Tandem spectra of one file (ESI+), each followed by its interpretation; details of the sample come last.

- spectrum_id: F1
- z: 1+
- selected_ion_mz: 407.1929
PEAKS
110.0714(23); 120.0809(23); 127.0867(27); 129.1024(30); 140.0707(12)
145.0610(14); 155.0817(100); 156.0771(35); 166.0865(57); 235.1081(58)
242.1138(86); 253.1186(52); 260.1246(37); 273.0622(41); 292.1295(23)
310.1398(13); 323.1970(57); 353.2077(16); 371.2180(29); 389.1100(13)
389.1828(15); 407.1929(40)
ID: Ion C19H27N4O6+, likely [M+H]+ of C19H26N4O6; structure open. Confidence 0.93. RT 1.6 min.
Peak formulas, by exact mass: 110.0714 = C5H8N3+; 120.0809 = C8H10N+; 127.0867 = C6H11N2O+; 140.0707 = C7H10NO2+; 145.0610 = C5H9N2O3+; 155.0817 = C7H11N2O2+; 156.0771 = C6H10N3O2+; 166.0865 = C9H12NO2+; 235.1081 = C12H15N2O3+ (C7H12N2O3 lost); 242.1138 = C10H16N3O4+ (C9H11NO2 lost); 253.1186 = C12H17N2O4+ (C7H10N2O2 lost); 260.1246 = C10H18N3O5+ (C9H9NO lost); 292.1295 = C14H18N3O4+ (C5H9NO2 lost); 310.1398 = C14H20N3O5+ (C5H7NO lost); 323.1970 = C17H27N2O4+ (C2N2O2 lost); 389.1828 = C19H25N4O5+ (H2O lost); 407.1929 = precursor

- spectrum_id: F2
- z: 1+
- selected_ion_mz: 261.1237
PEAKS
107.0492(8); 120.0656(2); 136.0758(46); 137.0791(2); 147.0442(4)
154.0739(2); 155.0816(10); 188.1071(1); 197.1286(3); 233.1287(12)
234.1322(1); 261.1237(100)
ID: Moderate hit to cyclo(tyrosyl-prolyl), O=C1C(Cc2ccc(O)cc2)N=C(O)C2CCCN12; C14H16N2O3 as [M+H]+. The formula is firmer than the structure. RT 1.5 min.
Peak formulas, by exact mass: 107.0492 = C7H7O+ (C7H10N2O2 lost); 136.0758 = C8H10NO+ (C6H7NO2 lost); 147.0442 = C9H7O2+ (C5H10N2O lost); 155.0816 = C7H11N2O2+ (C7H6O lost); 188.1071 = C12H14NO+ (C2H3NO2 lost); 233.1287 = C13H17N2O2+ (CO lost); 261.1237 = precursor

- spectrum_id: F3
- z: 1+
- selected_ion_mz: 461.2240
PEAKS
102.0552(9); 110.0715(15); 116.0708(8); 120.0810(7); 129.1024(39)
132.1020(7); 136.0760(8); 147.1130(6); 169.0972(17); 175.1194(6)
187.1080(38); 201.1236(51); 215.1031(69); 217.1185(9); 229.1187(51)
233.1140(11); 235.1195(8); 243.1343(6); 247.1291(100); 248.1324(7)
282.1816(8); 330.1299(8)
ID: Ion C19H33N4O9+, likely [M+H]+ of C19H32N4O9; structure open. Confidence 0.98. RT 1.5 min.
Peak formulas, by exact mass: 102.0552 = C4H8NO2+; 110.0715 = C5H8N3+; 116.0708 = C5H10NO2+; 120.0810 = C8H10N+; 132.1020 = C6H14NO2+; 136.0760 = C8H10NO+; 147.1130 = C6H15N2O2+; 169.0972 = C8H13N2O2+; 175.1194 = C6H15N4O2+; 187.1080 = C8H15N2O3+; 201.1236 = C9H17N2O3+; 215.1031 = C9H15N2O4+; 217.1185 = C9H17N2O4+; 229.1187 = C10H17N2O4+; 233.1140 = C9H17N2O5+; 235.1195 = C11H15N4O2+; 243.1343 = C11H19N2O4+; 247.1291 = C10H19N2O5+; 282.1816 = C14H24N3O3+ (C5H9NO6 lost); 330.1299 = C13H20N3O7+ (C6H13NO2 lost)

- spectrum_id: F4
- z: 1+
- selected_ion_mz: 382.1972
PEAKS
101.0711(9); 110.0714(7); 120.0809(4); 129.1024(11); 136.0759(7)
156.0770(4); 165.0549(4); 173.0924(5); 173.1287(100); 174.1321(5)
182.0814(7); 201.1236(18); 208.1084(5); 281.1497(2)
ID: Ion C18H28N3O6+, likely [M+H]+ of C18H27N3O6; structure open. Confidence 0.98. RT 1.7 min.
Structure candidates for C18H27N3O6 [M+H]+, most likely first: Thr-Val-Tyr, CC(C)C(NC(=O)C(N)C(C)O)C(=O)NC(Cc1ccc(O)cc1)C(=O)O: 0.50; none of these: 0.50
Peak formulas, by exact mass: 101.0711 = C4H9N2O+; 110.0714 = C5H8N3+; 136.0759 = C8H10NO+; 173.0924 = C7H13N2O3+; 173.1287 = C8H17N2O2+; 182.0814 = C9H12NO3+; 201.1236 = C9H17N2O3+ (C9H11NO3 lost); 208.1084 = C10H14N3O2+ (C8H14O4 lost)

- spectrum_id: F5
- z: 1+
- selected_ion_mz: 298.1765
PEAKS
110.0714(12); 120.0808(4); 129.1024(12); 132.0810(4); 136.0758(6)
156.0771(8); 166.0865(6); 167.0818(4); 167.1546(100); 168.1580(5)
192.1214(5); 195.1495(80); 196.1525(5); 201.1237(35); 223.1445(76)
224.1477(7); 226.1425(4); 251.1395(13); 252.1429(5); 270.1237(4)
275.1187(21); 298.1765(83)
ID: Tentative composition C14H24N3O4+. Confidence 0.52. RT 1.6 min.
Peak formulas, by exact mass: 110.0714 = C5H8N3+ (C9H16O4 lost); 132.0810 = C9H10N+ (C5H14N2O4 lost); 136.0758 = C8H10NO+ (C6H14N2O3 lost); 156.0771 = C6H10N3O2+ (C8H14O2 lost); 166.0865 = C9H12NO2+ (C5H12N2O2 lost); 167.0818 = C8H11N2O2+ (C6H13NO2 lost); 167.1546 = C10H19N2+ (C4H5NO4 lost); 195.1495 = C11H19N2O+ (C3H5NO3 lost); 201.1237 = C9H17N2O3+ (C5H7NO lost); 223.1445 = C12H19N2O2+ (C2H5NO2 lost); 251.1395 = C13H19N2O3+ (CH5NO lost); 298.1765 = precursor

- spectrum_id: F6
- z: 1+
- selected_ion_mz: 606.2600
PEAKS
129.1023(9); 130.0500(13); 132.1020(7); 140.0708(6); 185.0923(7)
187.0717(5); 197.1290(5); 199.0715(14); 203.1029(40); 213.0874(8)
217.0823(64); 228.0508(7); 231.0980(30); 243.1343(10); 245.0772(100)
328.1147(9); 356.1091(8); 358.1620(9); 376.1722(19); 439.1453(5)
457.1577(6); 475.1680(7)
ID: Ion C24H40N5O13+, likely [M+H]+ of C24H39N5O13; structure open. Confidence 0.96. RT 1.6 min.
Peak formulas, by exact mass: 130.0500 = C5H8NO3+; 132.1020 = C6H14NO2+; 140.0708 = C7H10NO2+; 185.0923 = C8H13N2O3+; 187.0717 = C7H11N2O4+; 197.1290 = C10H17N2O2+; 199.0715 = C8H11N2O4+; 203.1029 = C8H15N2O4+; 213.0874 = C9H13N2O4+; 217.0823 = C8H13N2O5+; 228.0508 = C9H10NO6+; 231.0980 = C9H15N2O5+; 243.1343 = C11H19N2O4+; 245.0772 = C9H13N2O6+; 328.1147 = C13H18N3O7+; 356.1091 = C14H18N3O8+; 358.1620 = C15H24N3O7+; 376.1722 = C15H26N3O8+; 439.1453 = C17H27O13+ (C7H13N5 lost); 457.1577 = C18H25N4O10+ (C6H15NO3 lost); 475.1680 = C18H27N4O11+ (C6H13NO2 lost)

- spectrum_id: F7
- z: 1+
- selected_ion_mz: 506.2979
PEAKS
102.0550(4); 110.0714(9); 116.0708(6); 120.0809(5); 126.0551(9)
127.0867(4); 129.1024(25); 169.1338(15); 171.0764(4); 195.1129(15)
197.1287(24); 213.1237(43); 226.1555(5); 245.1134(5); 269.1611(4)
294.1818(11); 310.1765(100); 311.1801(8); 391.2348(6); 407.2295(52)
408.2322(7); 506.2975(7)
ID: Ion C25H40N5O6+, likely [M+H]+ of C25H39N5O6; structure open. Confidence 0.98. RT 1.6 min.
Structure candidates for C25H39N5O6 [M+H]+, most likely first: CC(C)C(N)C(=O)N1CCCC1C(=O)N1CCCC1C(=O)N1CCCC1C(=O)N1CCCC1C(=O)O (in silico): 0.20; none of these: 0.80
Peak formulas, by exact mass: 110.0714 = C5H8N3+; 116.0708 = C5H10NO2+; 120.0809 = C8H10N+; 126.0551 = C6H8NO2+; 169.1338 = C9H17N2O+; 171.0764 = C7H11N2O3+; 195.1129 = C10H15N2O2+; 197.1287 = C10H17N2O2+; 213.1237 = C10H17N2O3+; 226.1555 = C11H20N3O2+; 245.1134 = C10H17N2O5+; 294.1818 = C15H24N3O3+; 310.1765 = C15H24N3O4+ (C10H16N2O2 lost); 391.2348 = C20H31N4O4+ (C5H9NO2 lost); 407.2295 = C20H31N4O5+ (C5H9NO lost); 506.2975 = precursor

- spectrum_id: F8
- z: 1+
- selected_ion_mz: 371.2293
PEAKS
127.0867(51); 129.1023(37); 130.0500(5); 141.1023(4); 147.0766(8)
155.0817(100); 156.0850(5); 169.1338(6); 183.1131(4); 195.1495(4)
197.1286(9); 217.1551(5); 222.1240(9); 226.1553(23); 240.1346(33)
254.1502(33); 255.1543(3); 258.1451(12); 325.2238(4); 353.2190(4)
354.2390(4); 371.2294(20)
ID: Ion C17H31N4O5+, likely [M+H]+ of C17H30N4O5; structure open. Class: Polypeptides. Confidence 0.98. RT 1.5 min.
Peak formulas, by exact mass: 127.0867 = C6H11N2O+; 130.0500 = C5H8NO3+; 147.0766 = C5H11N2O3+; 155.0817 = C7H11N2O2+; 169.1338 = C9H17N2O+; 197.1286 = C10H17N2O2+ (C7H14N2O3 lost); 217.1551 = C10H21N2O3+ (C7H10N2O2 lost); 222.1240 = C11H16N3O2+ (C6H15NO3 lost); 226.1553 = C11H20N3O2+ (C6H11NO3 lost); 240.1346 = C11H18N3O3+ (C6H13NO2 lost); 254.1502 = C12H20N3O3+ (C5H11NO2 lost); 258.1451 = C11H20N3O4+ (C6H11NO lost); 371.2294 = precursor

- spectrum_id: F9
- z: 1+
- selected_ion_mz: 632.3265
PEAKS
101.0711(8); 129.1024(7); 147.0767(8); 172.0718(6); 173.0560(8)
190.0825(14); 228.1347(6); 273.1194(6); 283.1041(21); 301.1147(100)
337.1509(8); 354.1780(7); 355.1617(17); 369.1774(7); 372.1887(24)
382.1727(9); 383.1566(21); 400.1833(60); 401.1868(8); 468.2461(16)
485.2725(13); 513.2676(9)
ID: Ion C26H46N7O11+, likely [M+H]+ of C26H45N7O11; structure open. Confidence 0.91. RT 1.6 min.
Peak formulas, by exact mass: 101.0711 = C4H9N2O+; 147.0767 = C5H11N2O3+; 172.0718 = C6H10N3O3+; 173.0560 = C6H9N2O4+; 190.0825 = C6H12N3O4+; 228.1347 = C10H18N3O3+; 273.1194 = C10H17N4O5+; 283.1041 = C11H15N4O5+; 301.1147 = C11H17N4O6+; 354.1780 = C15H24N5O5+; 355.1617 = C15H23N4O6+; 372.1887 = C15H26N5O6+; 382.1727 = C16H24N5O6+; 400.1833 = C16H26N5O7+; 513.2676 = C22H37N6O8+ (C4H9NO3 lost)

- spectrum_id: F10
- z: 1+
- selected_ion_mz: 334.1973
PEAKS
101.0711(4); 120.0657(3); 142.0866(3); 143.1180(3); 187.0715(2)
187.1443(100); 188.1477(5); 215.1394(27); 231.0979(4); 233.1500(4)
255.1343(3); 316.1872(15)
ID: Ion C14H28N3O6+, likely [M+H]+ of C14H27N3O6; structure open. Confidence 0.95. RT 1.6 min.
Structure candidates for C14H27N3O6 [M+H]+, most likely first: Thr-Leu-Thr, CC(C)CC(NC(=O)C(N)C(C)O)C(=O)NC(C(=O)O)C(C)O: 0.19; Thr-Ile-Thr, CCC(C)C(NC(=O)C(N)C(C)O)C(=O)NC(C(=O)O)C(C)O: 0.11; none of these: 0.70
Peak formulas, by exact mass: 101.0711 = C4H9N2O+; 187.1443 = C9H19N2O2+ (C5H9NO4 lost); 215.1394 = C10H19N2O3+ (C4H9NO3 lost); 231.0979 = C9H15N2O5+ (C5H13NO lost); 316.1872 = C14H26N3O5+ (H2O lost)

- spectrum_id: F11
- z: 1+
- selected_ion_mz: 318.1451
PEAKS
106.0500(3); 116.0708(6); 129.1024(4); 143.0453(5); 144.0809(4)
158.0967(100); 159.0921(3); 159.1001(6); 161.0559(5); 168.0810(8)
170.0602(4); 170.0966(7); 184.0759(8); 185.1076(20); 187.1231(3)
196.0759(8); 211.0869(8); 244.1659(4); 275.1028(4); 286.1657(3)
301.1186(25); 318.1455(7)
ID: Ion C16H20N3O4+, likely [M+H]+ of C16H19N3O4; structure open. Confidence 0.98. RT 1.6 min.
Structure candidates for C16H19N3O4 [M+H]+, most likely first: CC1NC(C(=O)NC(CO)C(=O)O)Cc2c1[nH]c1ccccc21 (in silico): 0.14; none of these: 0.86
Peak formulas, by exact mass: 116.0708 = C5H10NO2+; 143.0453 = C5H7N2O3+ (C11H13NO lost); 158.0967 = C11H12N+ (C5H8N2O4 lost); 161.0559 = C5H9N2O4+ (C11H11N lost); 168.0810 = C12H10N+ (C4H10N2O4 lost); 170.0966 = C12H12N+ (C4H8N2O4 lost); 184.0759 = C12H10NO+ (C4H10N2O3 lost); 185.1076 = C12H13N2+ (C4H7NO4 lost); 196.0759 = C13H10NO+ (C3H10N2O3 lost); 211.0869 = C13H11N2O+ (C3H9NO3 lost); 275.1028 = C14H15N2O4+ (C2H5N lost); 301.1186 = C16H17N2O4+ (NH3 lost); 318.1455 = precursor

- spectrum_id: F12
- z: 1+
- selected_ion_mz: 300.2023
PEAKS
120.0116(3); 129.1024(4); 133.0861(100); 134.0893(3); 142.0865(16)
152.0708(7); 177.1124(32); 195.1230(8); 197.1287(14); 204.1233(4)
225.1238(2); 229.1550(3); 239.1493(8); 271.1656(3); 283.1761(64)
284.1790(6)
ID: Best structure, with high confidence: Hexaethylene glycol, OCCOCCOCCOCCOCCOCCO (C12H26O7, [M+NH4]+). Class: Organooxygen compounds. Confidence 0.95. RT 1.6 min.
Structure candidates for C12H26O7 [M+NH4]+, most likely first: Hexaethylene glycol, OCCOCCOCCOCCOCCOCCO: 0.95; none of these: 0.05
Peak formulas, by exact mass: 133.0861 = C6H13O3+ (piece *CCOCCOCCO); 152.0708 = C8H10NO2+ (C4H20O5 lost); 195.1230 = C8H19O5+ (piece *OCCOCCOCCOCCO); 204.1233 = C9H18NO4+ (C3H12O3 lost); 239.1493 = C10H23O6+ (piece *OCCOCCOCCOCCOCCO); 283.1761 = C12H27O7+ (NH3 lost)

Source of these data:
Source: Paraburkholderia sp. GV073
Acquired on: Q Exactive
Preparation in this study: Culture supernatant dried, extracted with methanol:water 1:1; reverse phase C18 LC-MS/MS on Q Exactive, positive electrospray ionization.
Sample metadata: method: C18 reverse phase, positive mode, Q Exactive; extract: methanol-water (1:1); material: culture supernatant; medium: R2A; strain: Paraburkholderia sp. GV073
Study: Populus trees 153 microbial isolates
Keywords: Populus tree, Plant-microbiome
